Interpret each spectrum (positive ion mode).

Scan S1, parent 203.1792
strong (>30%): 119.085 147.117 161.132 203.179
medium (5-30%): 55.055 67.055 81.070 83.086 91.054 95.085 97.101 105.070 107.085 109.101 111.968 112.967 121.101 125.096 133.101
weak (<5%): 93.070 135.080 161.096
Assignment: Composition C15H23+; not identified further. Confidence 1.00. Observed at 412 s.
Peak formulas, by exact mass: m/z 55.055 C4H7+ (loss of C11H16); m/z 67.055 C5H7+ (loss of C10H16); m/z 81.070 C6H9+ (loss of C9H14); m/z 83.086 C6H11+ (loss of C9H12); m/z 91.054 C7H7+ (loss of C8H16); m/z 93.070 C7H9+ (loss of C8H14); m/z 95.085 C7H11+ (loss of C8H12); m/z 97.101 C7H13+ (loss of C8H10); m/z 105.070 C8H9+ (loss of C7H14); m/z 107.085 C8H11+ (loss of C7H12); m/z 109.101 C8H13+ (loss of C7H10); m/z 119.085 C9H11+ (loss of C6H12); m/z 121.101 C9H13+ (loss of C6H10); m/z 133.101 C10H13+ (loss of C5H10); m/z 147.117 C11H15+ (loss of C4H8); m/z 161.132 C12H17+ (loss of C3H6); m/z 203.179 C15H23+ precursor

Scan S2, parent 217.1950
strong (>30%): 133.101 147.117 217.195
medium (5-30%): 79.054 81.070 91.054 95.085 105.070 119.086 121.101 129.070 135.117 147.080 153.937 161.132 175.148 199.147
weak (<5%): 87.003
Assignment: Composition C16H25+; not identified further. Confidence 1.00. Observed at 415 s.
Peak formulas, by exact mass: m/z 79.054 C6H7+ (loss of C10H18); m/z 81.070 C6H9+ (loss of C10H16); m/z 91.054 C7H7+ (loss of C9H18); m/z 95.085 C7H11+ (loss of C9H14); m/z 105.070 C8H9+ (loss of C8H16); m/z 119.086 C9H11+ (loss of C7H14); m/z 121.101 C9H13+ (loss of C7H12); m/z 133.101 C10H13+ (loss of C6H12); m/z 135.117 C10H15+ (loss of C6H10); m/z 147.117 C11H15+ (loss of C5H10); m/z 161.132 C12H17+ (loss of C4H8); m/z 175.148 C13H19+ (loss of C3H6); m/z 217.195 C16H25+ precursor

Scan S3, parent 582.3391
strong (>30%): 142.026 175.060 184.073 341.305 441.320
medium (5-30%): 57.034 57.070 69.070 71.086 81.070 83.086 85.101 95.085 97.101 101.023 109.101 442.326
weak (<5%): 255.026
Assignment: Composition C27H53NO10P+; not identified further. Class: Glycerophospholipids. Confidence 0.99. Observed at 416 s.
Peak formulas, by exact mass: m/z 57.034 C3H5O+; m/z 57.070 C4H9+; m/z 69.070 C5H9+; m/z 71.086 C5H11+; m/z 81.070 C6H9+; m/z 83.086 C6H11+; m/z 85.101 C6H13+; m/z 95.085 C7H11+; m/z 97.101 C7H13+; m/z 101.023 C4H5O3+; m/z 109.101 C8H13+; m/z 142.026 C2H9NO4P+; m/z 175.060 C7H11O5+; m/z 184.073 C5H15NO4P+; m/z 255.026 C7H12O8P+; m/z 341.305 C21H41O3+; m/z 441.320 C25H45O6+ (loss of C2H8NO4P)

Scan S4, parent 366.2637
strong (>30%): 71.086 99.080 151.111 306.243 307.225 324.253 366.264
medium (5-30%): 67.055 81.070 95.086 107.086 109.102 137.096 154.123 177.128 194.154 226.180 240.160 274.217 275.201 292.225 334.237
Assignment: Composition C21H36NO4+; not identified further. Confidence 0.99. Observed at 416 s.
Peak formulas, by exact mass: m/z 67.055 C5H7+; m/z 71.086 C5H11+; m/z 81.070 C6H9+; m/z 95.086 C7H11+; m/z 99.080 C6H11O+; m/z 107.086 C8H11+; m/z 109.102 C8H13+; m/z 137.096 C9H13O+; m/z 151.111 C10H15O+; m/z 154.123 C9H16NO+; m/z 177.128 C12H17O+ (loss of C9H19NO3); m/z 194.154 C12H20NO+ (loss of C9H16O3); m/z 226.180 C13H24NO2+ (loss of C8H12O2); m/z 240.160 C13H22NO3+ (loss of C8H14O); m/z 274.217 C18H28NO+ (loss of C3H8O3); m/z 275.201 C18H27O2+ (loss of C3H9NO2); m/z 306.243 C19H32NO2+ (loss of C2H4O2); m/z 324.253 C19H34NO3+ (loss of C2H2O); m/z 334.237 C20H32NO3+ (loss of CH4O); m/z 366.264 C21H36NO4+ precursor

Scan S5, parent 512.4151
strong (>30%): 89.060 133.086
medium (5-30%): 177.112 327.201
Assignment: C26H58NO8+; most likely C26H54O8 as [M+NH4]+. No structure assigned. Confidence 0.96. Observed at 417 s.
Ranked candidates for C26H54O8 [M+NH4]+: Dodecylheptaglycol, CCCCCCCCCCCCOCCOCCOCCOCCOCCOCCOCCO (0.30); CCCCCCCCCCC(C)OCCOCCOCCOCCOCCOCCOCCO (in silico) (0.05); something else (0.65)
Peak formulas, by exact mass: m/z 89.060 C4H9O2+; m/z 133.086 C6H13O3+; m/z 177.112 C8H17O4+; m/z 327.201 C14H31O8+ (loss of C12H27N)

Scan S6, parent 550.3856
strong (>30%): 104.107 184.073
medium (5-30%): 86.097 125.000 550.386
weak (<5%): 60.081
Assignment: LPC 20:1, C28H56NO7P, [M+H]+; lysophosphatidylcholine by its class-specific fragments. Observed at 417 s.
Peak formulas, by exact mass: m/z 60.081 C3H10N+; m/z 86.097 C5H12N+; m/z 104.107 C5H14NO+; m/z 125.000 C2H6O4P+; m/z 184.073 C5H15NO4P+; m/z 550.386 C28H57NO7P+ precursor

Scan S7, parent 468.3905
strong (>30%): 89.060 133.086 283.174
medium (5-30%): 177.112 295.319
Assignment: C24H54NO7+; most likely C24H50O7 as [M+NH4]+. No structure assigned. Confidence 0.90. Observed at 418 s.
Ranked candidates for C24H50O7 [M+NH4]+: Hexaethylene glycol monododecyl ether, CCCCCCCCCCCCOCCOCCOCCOCCOCCOCCO (0.15); CCCCCCCCCCC(C)OCCOCCOCCOCCOCCOCCO (in silico) (0.05); CCCCCCCC(CCCC)OCCOCCOCCOCCOCCOCCO (0.04); something else (0.76)
Peak formulas, by exact mass: m/z 283.174 C12H27O7+ (loss of C12H27N)

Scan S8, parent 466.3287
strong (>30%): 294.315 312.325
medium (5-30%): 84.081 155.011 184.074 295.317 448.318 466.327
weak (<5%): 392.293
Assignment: C23H49NO6P+; most likely C23H48NO6P as [M+H]+. No structure assigned. Confidence 0.96. Observed at 418 s.
Ranked candidates for C23H48NO6P [M+H]+: CCCCCCCCC=CCCCCCCCCNCCOP(=O)(O)OCC(O)CO (in silico) (0.09); something else (0.91)
Peak formulas, by exact mass: m/z 84.081 C5H10N+; m/z 155.011 C3H8O5P+; m/z 184.074 C5H15NO4P+; m/z 294.315 C20H40N+ (loss of C3H9O6P); m/z 312.325 C20H42NO+ (loss of C3H7O5P); m/z 392.293 C20H43NO4P+ (loss of C3H6O2); m/z 448.318 C23H47NO5P+ (loss of H2O); m/z 466.327 C23H49NO6P+ precursor

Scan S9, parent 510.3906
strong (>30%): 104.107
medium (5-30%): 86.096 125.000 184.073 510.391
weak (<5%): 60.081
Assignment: C26H56NO6P, seen as [M+H]+: LPC O-18:0. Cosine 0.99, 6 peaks. Observed at 420 s.
Peak formulas, by exact mass: m/z 60.081 C3H10N+; m/z 86.096 C5H12N+; m/z 104.107 C5H14NO+; m/z 125.000 C2H6O4P+; m/z 184.073 C5H15NO4P+; m/z 510.391 C26H57NO6P+ precursor

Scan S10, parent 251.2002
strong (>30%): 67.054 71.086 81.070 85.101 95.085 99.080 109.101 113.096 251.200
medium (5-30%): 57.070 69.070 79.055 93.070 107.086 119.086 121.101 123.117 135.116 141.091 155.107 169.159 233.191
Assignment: Composition C16H27O2+; not identified further. Confidence 1.00. Observed at 424 s.
Peak formulas, by exact mass: m/z 57.070 C4H9+ (loss of C12H18O2); m/z 67.054 C5H7+ (loss of C11H20O2); m/z 69.070 C5H9+ (loss of C11H18O2); m/z 71.086 C5H11+ (loss of C11H16O2); m/z 79.055 C6H7+ (loss of C10H20O2); m/z 81.070 C6H9+ (loss of C10H18O2); m/z 85.101 C6H13+ (loss of C10H14O2); m/z 93.070 C7H9+ (loss of C9H18O2); m/z 95.085 C7H11+ (loss of C9H16O2); m/z 99.080 C6H11O+ (loss of C10H16O); m/z 107.086 C8H11+ (loss of C8H16O2); m/z 109.101 C8H13+ (loss of C8H14O2); m/z 113.096 C7H13O+ (loss of C9H14O); m/z 119.086 C9H11+ (loss of C7H16O2); m/z 121.101 C9H13+ (loss of C7H14O2); m/z 123.117 C9H15+ (loss of C7H12O2); m/z 135.116 C10H15+ (loss of C6H12O2); m/z 141.091 C8H13O2+ (loss of C8H14); m/z 155.107 C9H15O2+ (loss of C7H12); m/z 169.159 C11H21O+ (loss of C5H6O); m/z 233.191 C16H25O+ (loss of H2O); m/z 251.200 C16H27O2+ precursor

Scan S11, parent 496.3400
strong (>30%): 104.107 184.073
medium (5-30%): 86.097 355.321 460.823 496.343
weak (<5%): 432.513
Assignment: Composition C24H51NO7P+; not identified further. Class: Glycerophospholipids. Confidence 1.00. Observed at 425 s.
Peak formulas, by exact mass: m/z 86.097 C5H12N+; m/z 104.107 C5H14NO+; m/z 184.073 C5H15NO4P+; m/z 355.321 C22H43O3+ (loss of C2H8NO4P); m/z 496.343 C24H51NO7P+ precursor

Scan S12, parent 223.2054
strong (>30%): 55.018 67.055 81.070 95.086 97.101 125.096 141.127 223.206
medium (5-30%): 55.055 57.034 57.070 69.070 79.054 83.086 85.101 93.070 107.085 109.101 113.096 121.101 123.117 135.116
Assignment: Composition C15H27O+; not identified further. Confidence 1.00. Observed at 427 s.
Peak formulas, by exact mass: m/z 55.018 C3H3O+ (loss of C12H24); m/z 55.055 C4H7+ (loss of C11H20O); m/z 57.034 C3H5O+ (loss of C12H22); m/z 57.070 C4H9+ (loss of C11H18O); m/z 67.055 C5H7+ (loss of C10H20O); m/z 69.070 C5H9+ (loss of C10H18O); m/z 79.054 C6H7+ (loss of C9H20O); m/z 81.070 C6H9+ (loss of C9H18O); m/z 83.086 C6H11+ (loss of C9H16O); m/z 85.101 C6H13+ (loss of C9H14O); m/z 93.070 C7H9+ (loss of C8H18O); m/z 95.086 C7H11+ (loss of C8H16O); m/z 97.101 C7H13+ (loss of C8H14O); m/z 107.085 C8H11+ (loss of C7H16O); m/z 109.101 C8H13+ (loss of C7H14O); m/z 113.096 C7H13O+ (loss of C8H14); m/z 121.101 C9H13+ (loss of C6H14O); m/z 123.117 C9H15+ (loss of C6H12O); m/z 125.096 C8H13O+ (loss of C7H14); m/z 135.116 C10H15+ (loss of C5H12O); m/z 141.127 C9H17O+ (loss of C6H10); m/z 223.206 C15H27O+ precursor

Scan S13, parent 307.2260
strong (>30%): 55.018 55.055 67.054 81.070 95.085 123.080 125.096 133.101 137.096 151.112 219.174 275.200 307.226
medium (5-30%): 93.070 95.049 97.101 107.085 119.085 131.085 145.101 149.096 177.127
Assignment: Composition C19H31O3+; not identified further. Confidence 1.00. Observed at 427 s.
Peak formulas, by exact mass: m/z 55.018 C3H3O+; m/z 55.055 C4H7+; m/z 67.054 C5H7+; m/z 81.070 C6H9+; m/z 93.070 C7H9+; m/z 95.049 C6H7O+; m/z 95.085 C7H11+; m/z 97.101 C7H13+; m/z 107.085 C8H11+; m/z 119.085 C9H11+ (loss of C10H20O3); m/z 123.080 C8H11O+ (loss of C11H20O2); m/z 125.096 C8H13O+ (loss of C11H18O2); m/z 131.085 C10H11+ (loss of C9H20O3); m/z 133.101 C10H13+ (loss of C9H18O3); m/z 137.096 C9H13O+ (loss of C10H18O2); m/z 145.101 C11H13+ (loss of C8H18O3); m/z 149.096 C10H13O+ (loss of C9H18O2); m/z 151.112 C10H15O+ (loss of C9H16O2); m/z 177.127 C12H17O+ (loss of C7H14O2); m/z 219.174 C15H23O+ (loss of C4H8O2); m/z 275.200 C18H27O2+ (loss of CH4O); m/z 307.226 C19H31O3+ precursor

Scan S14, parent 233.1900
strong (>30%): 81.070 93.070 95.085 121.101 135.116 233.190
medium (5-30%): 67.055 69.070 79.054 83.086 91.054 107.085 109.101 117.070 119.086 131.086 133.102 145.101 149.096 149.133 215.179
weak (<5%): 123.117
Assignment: Composition C16H25O+; not identified further. Confidence 1.00. Observed at 428 s.
Peak formulas, by exact mass: m/z 67.055 C5H7+ (loss of C11H18O); m/z 69.070 C5H9+ (loss of C11H16O); m/z 79.054 C6H7+ (loss of C10H18O); m/z 81.070 C6H9+ (loss of C10H16O); m/z 83.086 C6H11+ (loss of C10H14O); m/z 91.054 C7H7+ (loss of C9H18O); m/z 93.070 C7H9+ (loss of C9H16O); m/z 95.085 C7H11+ (loss of C9H14O); m/z 107.085 C8H11+ (loss of C8H14O); m/z 109.101 C8H13+ (loss of C8H12O); m/z 117.070 C9H9+ (loss of C7H16O); m/z 119.086 C9H11+ (loss of C7H14O); m/z 121.101 C9H13+ (loss of C7H12O); m/z 123.117 C9H15+ (loss of C7H10O); m/z 131.086 C10H11+ (loss of C6H14O); m/z 133.102 C10H13+ (loss of C6H12O); m/z 135.116 C10H15+ (loss of C6H10O); m/z 145.101 C11H13+ (loss of C5H12O); m/z 149.096 C10H13O+ (loss of C6H12); m/z 149.133 C11H17+ (loss of C5H8O); m/z 215.179 C16H23+ (loss of H2O); m/z 233.190 C16H25O+ precursor

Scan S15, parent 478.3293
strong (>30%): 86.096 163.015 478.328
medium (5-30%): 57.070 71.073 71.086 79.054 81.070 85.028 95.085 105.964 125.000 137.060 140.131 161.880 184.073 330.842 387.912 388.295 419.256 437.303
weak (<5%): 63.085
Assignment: Composition C24H49NO6P+; not identified further. Class: Glycerophospholipids. Confidence 1.00. Observed at 429 s.
Peak formulas, by exact mass: m/z 57.070 C4H9+; m/z 71.086 C5H11+; m/z 79.054 C6H7+; m/z 81.070 C6H9+; m/z 85.028 C4H5O2+; m/z 86.096 C5H12N+; m/z 95.085 C7H11+; m/z 125.000 C2H6O4P+; m/z 137.060 C8H9O2+; m/z 163.015 C5H8O4P+; m/z 184.073 C5H15NO4P+; m/z 419.256 C21H40O6P+ (loss of C3H9N); m/z 437.303 C22H46O6P+ (loss of C2H3N); m/z 478.328 C24H49NO6P+ precursor

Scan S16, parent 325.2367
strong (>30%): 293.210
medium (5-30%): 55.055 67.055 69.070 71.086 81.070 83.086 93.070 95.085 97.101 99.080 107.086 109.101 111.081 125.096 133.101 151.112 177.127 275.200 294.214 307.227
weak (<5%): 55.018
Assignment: C19H33O4+; most likely C19H32O4 as [M+H]+. No structure assigned. Confidence 0.94. Observed at 430 s.
Peak formulas, by exact mass: m/z 55.018 C3H3O+; m/z 55.055 C4H7+; m/z 67.055 C5H7+; m/z 69.070 C5H9+; m/z 71.086 C5H11+; m/z 81.070 C6H9+; m/z 83.086 C6H11+; m/z 93.070 C7H9+; m/z 95.085 C7H11+; m/z 97.101 C7H13+; m/z 99.080 C6H11O+; m/z 107.086 C8H11+; m/z 109.101 C8H13+; m/z 111.081 C7H11O+; m/z 125.096 C8H13O+; m/z 133.101 C10H13+ (loss of C9H20O4); m/z 151.112 C10H15O+ (loss of C9H18O3); m/z 177.127 C12H17O+ (loss of C7H16O3); m/z 275.200 C18H27O2+ (loss of CH6O2); m/z 293.210 C18H29O3+ (loss of CH4O); m/z 307.227 C19H31O3+ (loss of H2O)

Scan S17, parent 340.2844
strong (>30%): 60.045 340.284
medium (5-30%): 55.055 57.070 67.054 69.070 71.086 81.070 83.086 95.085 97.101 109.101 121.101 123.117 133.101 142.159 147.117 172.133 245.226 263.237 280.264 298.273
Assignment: C20H38NO3+; most likely C20H37NO3 as [M+H]+. No structure assigned. Confidence 0.80. Observed at 430 s.
Peak formulas, by exact mass: m/z 55.055 C4H7+; m/z 57.070 C4H9+; m/z 60.045 C2H6NO+; m/z 67.054 C5H7+; m/z 69.070 C5H9+; m/z 71.086 C5H11+; m/z 81.070 C6H9+; m/z 83.086 C6H11+; m/z 95.085 C7H11+; m/z 97.101 C7H13+; m/z 109.101 C8H13+; m/z 121.101 C9H13+; m/z 123.117 C9H15+; m/z 133.101 C10H13+; m/z 142.159 C9H20N+ (loss of C11H18O3); m/z 147.117 C11H15+ (loss of C9H23NO3); m/z 172.133 C9H18NO2+ (loss of C11H20O); m/z 245.226 C18H29+ (loss of C2H9NO3); m/z 263.237 C18H31O+ (loss of C2H7NO2); m/z 280.264 C18H34NO+ (loss of C2H4O2); m/z 298.273 C18H36NO2+ (loss of C2H2O); m/z 340.284 C20H38NO3+ precursor

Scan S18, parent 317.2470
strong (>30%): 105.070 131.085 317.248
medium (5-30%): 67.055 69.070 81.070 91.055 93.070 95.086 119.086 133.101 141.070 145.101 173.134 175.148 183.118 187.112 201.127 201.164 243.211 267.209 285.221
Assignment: Composition C21H33O2+; not identified further. Confidence 1.00. Observed at 430 s.
Peak formulas, by exact mass: m/z 67.055 C5H7+; m/z 69.070 C5H9+; m/z 81.070 C6H9+; m/z 91.055 C7H7+; m/z 93.070 C7H9+; m/z 95.086 C7H11+; m/z 105.070 C8H9+; m/z 119.086 C9H11+ (loss of C12H22O2); m/z 131.085 C10H11+ (loss of C11H22O2); m/z 133.101 C10H13+ (loss of C11H20O2); m/z 141.070 C11H9+ (loss of C10H24O2); m/z 145.101 C11H13+ (loss of C10H20O2); m/z 175.148 C13H19+ (loss of C8H14O2); m/z 187.112 C13H15O+ (loss of C8H18O); m/z 201.127 C14H17O+ (loss of C7H16O); m/z 201.164 C15H21+ (loss of C6H12O2); m/z 243.211 C18H27+ (loss of C3H6O2); m/z 267.209 C20H27+ (loss of CH6O2); m/z 285.221 C20H29O+ (loss of CH4O); m/z 317.248 C21H33O2+ precursor

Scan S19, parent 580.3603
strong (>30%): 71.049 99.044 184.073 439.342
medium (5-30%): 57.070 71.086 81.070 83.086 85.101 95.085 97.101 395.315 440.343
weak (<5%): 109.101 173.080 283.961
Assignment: Composition C28H55NO9P+; not identified further. Confidence 0.93. Observed at 431 s.
Peak formulas, by exact mass: m/z 57.070 C4H9+; m/z 71.049 C4H7O+; m/z 71.086 C5H11+; m/z 81.070 C6H9+; m/z 83.086 C6H11+; m/z 85.101 C6H13+; m/z 95.085 C7H11+; m/z 97.101 C7H13+; m/z 99.044 C5H7O2+; m/z 109.101 C8H13+; m/z 173.080 C8H13O4+; m/z 184.073 C5H15NO4P+; m/z 395.315 C24H43O4+ (loss of C4H12NO5P); m/z 439.342 C26H47O5+ (loss of C2H8NO4P)

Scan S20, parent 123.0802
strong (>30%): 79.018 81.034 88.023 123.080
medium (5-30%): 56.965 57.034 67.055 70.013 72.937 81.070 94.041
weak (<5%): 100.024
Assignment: Composition C8H11O+; not identified further. Possibly formed in the source. Confidence 1.00. Observed at 432 s.
Peak formulas, by exact mass: m/z 57.034 C3H5O+ (loss of C5H6); m/z 67.055 C5H7+ (loss of C3H4O); m/z 79.018 C5H3O+ (loss of C3H8); m/z 81.034 C5H5O+ (loss of C3H6); m/z 81.070 C6H9+ (loss of C2H2O); m/z 123.080 C8H11O+ precursor

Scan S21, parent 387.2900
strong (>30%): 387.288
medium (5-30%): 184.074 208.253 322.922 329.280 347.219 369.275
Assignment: Not annotated. Observed at 435 s.

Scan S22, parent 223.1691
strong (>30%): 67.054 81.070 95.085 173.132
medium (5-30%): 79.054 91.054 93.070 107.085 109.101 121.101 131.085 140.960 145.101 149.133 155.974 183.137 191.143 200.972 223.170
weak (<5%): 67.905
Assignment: Composition C14H23O2+; not identified further. Confidence 1.00. Observed at 436 s.
Peak formulas, by exact mass: m/z 67.054 C5H7+ (loss of C9H16O2); m/z 79.054 C6H7+ (loss of C8H16O2); m/z 81.070 C6H9+ (loss of C8H14O2); m/z 91.054 C7H7+ (loss of C7H16O2); m/z 93.070 C7H9+ (loss of C7H14O2); m/z 95.085 C7H11+ (loss of C7H12O2); m/z 107.085 C8H11+ (loss of C6H12O2); m/z 109.101 C8H13+ (loss of C6H10O2); m/z 121.101 C9H13+ (loss of C5H10O2); m/z 145.101 C11H13+ (loss of C3H10O2); m/z 149.133 C11H17+ (loss of C3H6O2); m/z 173.132 C13H17+ (loss of CH6O2); m/z 183.137 C11H19O2+ (loss of C3H4); m/z 191.143 C13H19O+ (loss of CH4O); m/z 223.170 C14H23O2+ precursor

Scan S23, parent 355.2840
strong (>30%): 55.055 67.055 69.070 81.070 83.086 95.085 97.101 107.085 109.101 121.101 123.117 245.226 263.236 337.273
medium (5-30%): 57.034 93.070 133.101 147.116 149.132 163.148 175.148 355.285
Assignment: C21H39O4+; most likely C21H38O4 as [M+H]+. No structure assigned. Confidence 0.95. Observed at 437 s.
Peak formulas, by exact mass: m/z 55.055 C4H7+; m/z 57.034 C3H5O+; m/z 67.055 C5H7+; m/z 69.070 C5H9+; m/z 81.070 C6H9+; m/z 83.086 C6H11+; m/z 93.070 C7H9+; m/z 95.085 C7H11+; m/z 97.101 C7H13+; m/z 107.085 C8H11+; m/z 109.101 C8H13+; m/z 121.101 C9H13+; m/z 123.117 C9H15+; m/z 133.101 C10H13+; m/z 147.116 C11H15+; m/z 149.132 C11H17+; m/z 163.148 C12H19+ (loss of C9H20O4); m/z 175.148 C13H19+ (loss of C8H20O4); m/z 245.226 C18H29+ (loss of C3H10O4); m/z 263.236 C18H31O+ (loss of C3H8O3); m/z 337.273 C21H37O3+ (loss of H2O); m/z 355.285 C21H39O4+ precursor

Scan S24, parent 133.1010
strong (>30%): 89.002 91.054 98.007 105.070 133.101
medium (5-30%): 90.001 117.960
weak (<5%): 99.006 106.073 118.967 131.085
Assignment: Composition C10H13+; not identified further. Confidence 1.00. Observed at 438 s.
Peak formulas, by exact mass: m/z 91.054 C7H7+ (loss of C3H6); m/z 105.070 C8H9+ (loss of C2H4); m/z 133.101 C10H13+ precursor

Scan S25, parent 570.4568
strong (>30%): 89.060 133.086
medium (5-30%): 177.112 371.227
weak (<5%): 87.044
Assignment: C29H64NO9+; most likely C29H60O9 as [M+NH4]+. No structure assigned. Class: Organooxygen compounds. Confidence 0.96. Observed at 439 s.
Ranked candidates for C29H60O9 [M+NH4]+: CCCCCCCCCCCC(C)OCCOCCOCCOCCOCCOCCOCCOCCO (0.26); CCCCCCCCCCCCCOCCOCCOCCOCCOCCOCCOCCOCCO (0.14); CCCCCCCCCCC(CC)OCCOCCOCCOCCOCCOCCOCCOCCO (in silico) (0.04); CCCCCCC(CCCCCC)OCCOCCOCCOCCOCCOCCOCCOCCO (in silico) (0.03); something else (0.53)
Peak formulas, by exact mass: m/z 87.044 C4H7O2+; m/z 89.060 C4H9O2+; m/z 133.086 C6H13O3+; m/z 177.112 C8H17O4+; m/z 371.227 C16H35O9+ (loss of C13H29N)

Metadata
Organism or sample type: Mus musculus
Instrument: Q Exactive
Preparation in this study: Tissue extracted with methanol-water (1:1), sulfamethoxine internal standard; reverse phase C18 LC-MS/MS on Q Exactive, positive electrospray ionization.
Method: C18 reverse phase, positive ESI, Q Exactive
Extract: methanol-water (1:1)
Sex: female
Material: kidney
Dataset: ABX 3D Mouse Plates 17-21
Tags: Antibiotics, mouse models
Accession: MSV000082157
